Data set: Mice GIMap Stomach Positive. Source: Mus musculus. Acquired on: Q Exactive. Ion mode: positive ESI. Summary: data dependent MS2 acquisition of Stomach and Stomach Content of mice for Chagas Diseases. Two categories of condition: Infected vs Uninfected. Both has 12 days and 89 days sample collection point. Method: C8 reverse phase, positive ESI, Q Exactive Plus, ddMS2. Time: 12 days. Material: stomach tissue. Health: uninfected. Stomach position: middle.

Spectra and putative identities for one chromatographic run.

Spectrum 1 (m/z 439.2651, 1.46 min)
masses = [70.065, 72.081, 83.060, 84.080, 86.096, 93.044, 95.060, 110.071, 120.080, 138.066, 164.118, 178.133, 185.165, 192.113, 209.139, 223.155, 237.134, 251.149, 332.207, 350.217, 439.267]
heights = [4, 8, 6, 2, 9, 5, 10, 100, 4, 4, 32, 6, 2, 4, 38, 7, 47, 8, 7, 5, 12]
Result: C20H35N6O5+; most likely C20H34N6O5 as [M+H]+. No structure assigned.
Peak assignments: 70.065 C4H8N+; 72.081 C4H10N+; 83.060 C4H7N2+; 86.096 C5H12N+; 93.044 C5H5N2+; 95.060 C5H7N2+; 110.071 C5H8N3+; 164.118 C9H14N3+; 178.133 C10H16N3+; 209.139 C10H17N4O+; 223.155 C11H19N4O+; 237.134 C11H17N4O2+; 251.149 C12H19N4O2+; 332.207 C17H26N5O2+; 350.217 C17H28N5O3+; 439.267 C20H35N6O5+ (precursor)

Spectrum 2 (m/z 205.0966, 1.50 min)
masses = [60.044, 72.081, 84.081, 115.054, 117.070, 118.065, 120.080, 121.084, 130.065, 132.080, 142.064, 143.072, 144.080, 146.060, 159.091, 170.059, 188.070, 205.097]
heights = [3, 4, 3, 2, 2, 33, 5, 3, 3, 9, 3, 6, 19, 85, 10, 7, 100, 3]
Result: Putatively Tryptophan (C11H12N2O2, [M+H]+): NC(Cc1c[nH]c2ccccc12)C(=O)O.
Peak assignments: 115.054 C9H7+; 117.070 C9H9+; 118.065 C8H8N+ (piece *c1c[nH]c2ccccc12); 130.065 C9H8N+ indolylmethyl (quinolinium); 132.080 C9H10N+ (piece *Cc1c[nH]c2ccccc12); 142.064 C10H8N+; 144.080 C10H10N+; 146.060 C9H8NO+; 159.091 C10H11N2+ tryptophan immonium; 170.059 C11H8NO+; 188.070 C11H10NO2+; 205.097 C11H13N2O2+ (precursor)

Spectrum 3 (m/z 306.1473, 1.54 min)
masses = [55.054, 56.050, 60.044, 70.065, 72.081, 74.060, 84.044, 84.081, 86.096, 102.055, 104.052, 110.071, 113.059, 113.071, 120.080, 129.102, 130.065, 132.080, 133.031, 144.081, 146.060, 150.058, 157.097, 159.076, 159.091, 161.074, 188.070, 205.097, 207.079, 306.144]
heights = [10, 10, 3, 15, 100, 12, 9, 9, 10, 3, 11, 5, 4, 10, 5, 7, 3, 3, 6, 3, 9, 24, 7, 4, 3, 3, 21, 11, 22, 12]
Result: C12H24N3O4S+; most likely C12H23N3O4S as [M+H]+. No structure assigned.
Ranked candidates for C12H23N3O4S [M+H]+: Val-Gly-Met, CSCCC(NC(=O)CNC(=O)C(N)C(C)C)C(=O)O, p=0.23; Gly-Val-Met, CSCCC(NC(=O)C(NC(=O)CN)C(C)C)C(=O)O, p=0.10; other, p=0.67
Peak assignments: 55.054 C4H7+; 56.050 C3H6N+; 70.065 C4H8N+; 72.081 C4H10N+; 74.060 C3H8NO+; 84.044 C4H6NO+; 84.081 C5H10N+; 86.096 C5H12N+; 104.052 C4H10NS+; 110.071 C5H8N3+; 113.071 C5H9N2O+; 120.080 C8H10N+; 129.102 C6H13N2O+; 133.031 C5H9O2S+; 146.060 C9H8NO+; 150.058 C5H12NO2S+; 157.097 C7H13N2O2+; 205.097 C11H13N2O2+; 207.079 C7H15N2O3S+; 306.144 C12H24N3O4S+ (precursor)

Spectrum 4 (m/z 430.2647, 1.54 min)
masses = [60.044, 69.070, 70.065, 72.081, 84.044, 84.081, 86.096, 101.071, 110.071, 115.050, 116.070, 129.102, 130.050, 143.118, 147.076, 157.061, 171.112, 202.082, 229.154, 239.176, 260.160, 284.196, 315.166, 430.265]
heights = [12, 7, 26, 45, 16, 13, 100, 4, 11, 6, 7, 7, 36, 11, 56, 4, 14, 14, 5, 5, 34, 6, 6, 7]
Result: C19H36N5O6+; most likely C19H35N5O6 as [M+H]+. No structure assigned.
Peak assignments: 60.044 C2H6NO+; 69.070 C5H9+; 70.065 C4H8N+; 72.081 C4H10N+; 84.044 C4H6NO+; 84.081 C5H10N+; 86.096 C5H12N+; 101.071 C4H9N2O+; 110.071 C5H8N3+; 115.050 C4H7N2O2+; 116.070 C5H10NO2+; 129.102 C6H13N2O+; 130.050 C5H8NO3+; 143.118 C7H15N2O+; 147.076 C5H11N2O3+; 157.061 C6H9N2O3+; 171.112 C8H15N2O2+; 202.082 C7H12N3O4+; 229.154 C11H21N2O3+; 239.176 C13H23N2O2+; 260.160 C11H22N3O4+; 284.196 C14H26N3O3+; 315.166 C13H23N4O5+; 430.265 C19H36N5O6+ (precursor)

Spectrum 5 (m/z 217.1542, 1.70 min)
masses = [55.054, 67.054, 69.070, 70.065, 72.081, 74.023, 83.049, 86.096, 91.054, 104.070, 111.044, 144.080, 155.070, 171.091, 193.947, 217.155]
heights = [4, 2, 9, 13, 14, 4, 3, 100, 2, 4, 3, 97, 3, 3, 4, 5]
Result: C10H21N2O3+; most likely C10H20N2O3 as [M+H]+. No structure assigned.
Peak assignments: 55.054 C4H7+; 69.070 C5H9+; 70.065 C4H8N+; 72.081 C4H10N+; 74.023 C2H4NO2+; 86.096 C5H12N+; 104.070 C4H10NO2+; 217.155 C10H21N2O3+ (precursor)

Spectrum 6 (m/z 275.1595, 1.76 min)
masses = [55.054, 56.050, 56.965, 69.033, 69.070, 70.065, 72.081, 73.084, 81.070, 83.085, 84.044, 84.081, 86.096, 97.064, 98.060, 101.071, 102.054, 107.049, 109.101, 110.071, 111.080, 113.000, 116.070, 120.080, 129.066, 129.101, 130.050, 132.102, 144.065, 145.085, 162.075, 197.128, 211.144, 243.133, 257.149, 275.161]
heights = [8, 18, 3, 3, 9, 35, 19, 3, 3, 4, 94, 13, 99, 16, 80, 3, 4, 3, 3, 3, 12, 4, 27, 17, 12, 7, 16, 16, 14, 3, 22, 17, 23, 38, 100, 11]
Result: C12H23N2O5+; most likely C12H22N2O5 as [M+H]+. No structure assigned.
Peak assignments: 55.054 C4H7+; 56.050 C3H6N+; 69.070 C5H9+; 70.065 C4H8N+; 72.081 C4H10N+; 84.044 C4H6NO+; 84.081 C5H10N+; 86.096 C5H12N+; 97.064 C6H9O+; 98.060 C5H8NO+; 111.080 C7H11O+; 116.070 C5H10NO2+; 120.080 C8H10N+; 129.066 C5H9N2O2+; 129.101 C6H13N2O+; 130.050 C5H8NO3+; 132.102 C6H14NO2+; 144.065 C6H10NO3+; 162.075 C6H12NO4+; 197.128 C10H17N2O2+; 211.144 C11H19N2O2+; 243.133 C11H19N2O4+; 257.149 C12H21N2O4+; 275.161 C12H23N2O5+ (precursor)

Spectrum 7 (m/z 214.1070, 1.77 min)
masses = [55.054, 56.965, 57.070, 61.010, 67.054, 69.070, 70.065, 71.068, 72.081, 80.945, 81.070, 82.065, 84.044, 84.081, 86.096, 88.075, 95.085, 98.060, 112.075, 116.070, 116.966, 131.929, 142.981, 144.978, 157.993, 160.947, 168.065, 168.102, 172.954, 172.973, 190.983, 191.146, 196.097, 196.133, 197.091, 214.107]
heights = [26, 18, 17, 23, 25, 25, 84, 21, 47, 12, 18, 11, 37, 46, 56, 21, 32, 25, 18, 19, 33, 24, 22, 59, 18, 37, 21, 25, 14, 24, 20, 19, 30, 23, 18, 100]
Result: Ion formula C10H16NO4+; adduct and structure open.
Peak assignments: 55.054 C4H7+; 57.070 C4H9+; 67.054 C5H7+; 69.070 C5H9+; 70.065 C4H8N+; 72.081 C4H10N+; 81.070 C6H9+; 82.065 C5H8N+; 84.044 C4H6NO+; 84.081 C5H10N+; 86.096 C5H12N+; 88.075 C4H10NO+; 95.085 C7H11+; 98.060 C5H8NO+; 112.075 C6H10NO+; 116.070 C5H10NO2+; 168.065 C8H10NO3+; 168.102 C9H14NO2+; 196.097 C10H14NO3+; 214.107 C10H16NO4+ (precursor)

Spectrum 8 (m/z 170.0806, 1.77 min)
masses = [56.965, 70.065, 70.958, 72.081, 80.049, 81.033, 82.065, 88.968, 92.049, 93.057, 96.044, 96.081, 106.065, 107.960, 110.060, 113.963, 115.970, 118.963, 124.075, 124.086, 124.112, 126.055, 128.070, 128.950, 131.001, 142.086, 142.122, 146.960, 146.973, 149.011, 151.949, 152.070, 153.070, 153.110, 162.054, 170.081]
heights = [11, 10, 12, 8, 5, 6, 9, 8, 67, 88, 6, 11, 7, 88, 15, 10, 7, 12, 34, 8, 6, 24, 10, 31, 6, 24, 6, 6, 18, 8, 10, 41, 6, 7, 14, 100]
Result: Ion formula C8H12NO3+; adduct and structure open.
Peak assignments: 70.065 C4H8N+; 72.081 C4H10N+; 80.049 C5H6N+; 81.033 C5H5O+; 82.065 C5H8N+; 92.049 C6H6N+; 93.057 C6H7N+•; 96.044 C5H6NO+; 96.081 C6H10N+; 106.065 C7H8N+; 110.060 C6H8NO+; 124.075 C7H10NO+; 126.055 C6H8NO2+; 128.070 C6H10NO2+; 142.086 C7H12NO2+; 152.070 C8H10NO2+; 170.081 C8H12NO3+ (precursor)

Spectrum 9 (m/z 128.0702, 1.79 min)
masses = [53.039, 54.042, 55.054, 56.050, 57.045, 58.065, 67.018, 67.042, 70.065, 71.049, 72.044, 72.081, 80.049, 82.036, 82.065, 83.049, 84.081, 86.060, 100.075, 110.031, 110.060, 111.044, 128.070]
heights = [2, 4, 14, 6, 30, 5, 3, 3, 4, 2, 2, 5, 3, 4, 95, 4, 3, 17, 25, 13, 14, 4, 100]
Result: Ion formula C6H10NO2+; adduct and structure open.
Peak assignments: 55.054 C4H7+; 56.050 C3H6N+; 58.065 C3H8N+; 70.065 C4H8N+; 72.081 C4H10N+; 82.065 C5H8N+; 83.049 C5H7O+; 86.060 C4H8NO+; 100.075 C5H10NO+; 110.060 C6H8NO+; 111.044 C6H7O2+; 128.070 C6H10NO2+ (precursor)

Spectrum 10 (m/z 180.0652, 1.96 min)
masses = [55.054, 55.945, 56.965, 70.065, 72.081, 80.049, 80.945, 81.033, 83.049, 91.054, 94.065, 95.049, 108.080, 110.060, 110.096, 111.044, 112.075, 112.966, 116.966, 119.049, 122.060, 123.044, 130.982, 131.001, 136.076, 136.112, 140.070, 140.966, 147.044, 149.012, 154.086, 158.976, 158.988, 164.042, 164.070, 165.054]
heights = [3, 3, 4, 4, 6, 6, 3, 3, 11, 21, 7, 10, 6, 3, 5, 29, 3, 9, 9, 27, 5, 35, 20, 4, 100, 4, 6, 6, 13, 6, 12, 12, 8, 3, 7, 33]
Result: Ion formula C9H10NO3+; adduct and structure open.
Ranked candidates for C9H11NO4 [M+H-H2O]+: dopa, NC(Cc1ccc(O)c(O)c1)C(=O)O, p=0.06; N-Hydroxytyrosine, O=C(O)C(Cc1ccc(O)cc1)NO, p=0.04; other, p=0.90
Peak assignments: 80.049 C5H6N+; 83.049 C5H7O+; 91.054 C7H7+; 94.065 C6H8N+; 95.049 C6H7O+; 108.080 C7H10N+; 111.044 C6H7O2+; 119.049 C8H7O+; 122.060 C7H8NO+; 123.044 C7H7O2+; 136.076 C8H10NO+

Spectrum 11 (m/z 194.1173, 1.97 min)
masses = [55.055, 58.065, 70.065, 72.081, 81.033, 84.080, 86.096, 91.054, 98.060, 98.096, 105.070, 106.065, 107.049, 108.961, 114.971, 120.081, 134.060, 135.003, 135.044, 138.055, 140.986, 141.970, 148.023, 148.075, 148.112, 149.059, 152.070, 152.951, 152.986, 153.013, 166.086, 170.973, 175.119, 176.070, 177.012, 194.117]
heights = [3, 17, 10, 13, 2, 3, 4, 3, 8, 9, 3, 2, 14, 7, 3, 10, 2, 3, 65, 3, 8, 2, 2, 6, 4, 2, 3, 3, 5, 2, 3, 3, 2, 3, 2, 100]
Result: Ion formula C11H16NO2+; adduct and structure open.
Ranked candidates: isoproterenol, CC(C)NCC(O)c1ccc(O)c(O)c1 as [M+H-H2O]+, p=0.20; 2-phenyl-2-(propylamino)acetic acid, CCCNC(C(=O)O)c1ccccc1 as [M+H]+, p=0.03; other, p=0.77
Peak assignments: 55.055 C4H7+; 58.065 C3H8N+; 70.065 C4H8N+; 72.081 C4H10N+; 86.096 C5H12N+; 98.060 C5H8NO+; 98.096 C6H12N+; 105.070 C8H9+; 107.049 C7H7O+; 120.081 C8H10N+; 135.044 C8H7O2+; 148.075 C9H10NO+; 148.112 C10H14N+; 152.070 C8H10NO2+; 166.086 C9H12NO2+; 194.117 C11H16NO2+ (precursor)

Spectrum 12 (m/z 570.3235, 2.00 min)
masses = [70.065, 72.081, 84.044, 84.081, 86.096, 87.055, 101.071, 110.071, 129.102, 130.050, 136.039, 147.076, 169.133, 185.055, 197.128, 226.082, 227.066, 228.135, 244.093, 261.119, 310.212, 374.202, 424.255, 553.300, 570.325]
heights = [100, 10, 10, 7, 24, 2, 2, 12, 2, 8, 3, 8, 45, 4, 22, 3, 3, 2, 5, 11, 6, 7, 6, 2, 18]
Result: C25H44N7O8+; most likely C25H43N7O8 as [M+H]+. No structure assigned.
Ranked candidates for C25H43N7O8 [M+H]+: CCC(C)C(NC(=O)C(NC(=O)C1CCCN1)C(C)C)C(=O)NC(CC(N)=O)C(=O)NC(CCC(N)=O)C(=O)O (in silico), p=0.16; other, p=0.84
Peak assignments: 70.065 C4H8N+; 72.081 C4H10N+; 84.044 C4H6NO+; 84.081 C5H10N+; 86.096 C5H12N+; 110.071 C5H8N3+; 130.050 C5H8NO3+; 147.076 C5H11N2O3+; 169.133 C9H17N2O+; 185.055 C7H9N2O4+; 197.128 C10H17N2O2+; 261.119 C9H17N4O5+; 310.212 C16H28N3O3+; 374.202 C15H28N5O6+; 424.255 C20H34N5O5+; 570.325 C25H44N7O8+ (precursor)
